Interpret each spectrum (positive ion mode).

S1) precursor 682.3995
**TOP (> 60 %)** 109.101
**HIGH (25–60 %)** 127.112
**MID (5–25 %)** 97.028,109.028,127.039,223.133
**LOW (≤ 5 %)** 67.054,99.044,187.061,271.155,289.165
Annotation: Ion C32H60NO14+, likely [M+NH4]+ of C32H56O14; structure open. Class: Saccharolipids. It comes off at 10.4 min.
Annotated peaks: 223.133 C13H19O3+ | 127.112 C8H15O+ | 127.039 C6H7O3+ | 109.101 C8H13+ | 109.028 C6H5O2+ | 99.044 C5H7O2+ | 97.028 C5H5O2+ | 67.054 C5H7+

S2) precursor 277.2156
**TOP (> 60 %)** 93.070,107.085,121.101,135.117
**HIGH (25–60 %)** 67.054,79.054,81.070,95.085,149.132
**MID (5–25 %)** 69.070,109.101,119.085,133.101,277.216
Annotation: The ion is C18H29O2+. It comes off at 10.5 min.
Annotated peaks: 277.216 C18H29O2+ (precursor) | 149.132 C11H17+ | 135.117 C10H15+ | 133.101 C10H13+ | 121.101 C9H13+ | 119.085 C9H11+ | 109.101 C8H13+ | 107.085 C8H11+ | 95.085 C7H11+ | 93.070 C7H9+ | 81.070 C6H9+ | 79.054 C6H7+ | 69.070 C5H9+ | 67.054 C5H7+

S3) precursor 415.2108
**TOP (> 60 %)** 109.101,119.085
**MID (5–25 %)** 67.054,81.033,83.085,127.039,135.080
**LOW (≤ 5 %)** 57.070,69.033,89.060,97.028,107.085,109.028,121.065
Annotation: Ion formula probably C24H31O6+. It comes off at 10.6 min.
Annotated peaks: 135.080 C9H11O+ | 127.039 C6H7O3+ | 119.085 C9H11+ | 109.101 C8H13+ | 109.028 C6H5O2+ | 83.085 C6H11+ | 81.033 C5H5O+ | 69.033 C4H5O+ | 67.054 C5H7+

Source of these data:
Source: Nicotiana benthamiana
Mass spectrometer: Q Exactive
Genotype: transient expression of PmSPS1 and CYP719A26
Project: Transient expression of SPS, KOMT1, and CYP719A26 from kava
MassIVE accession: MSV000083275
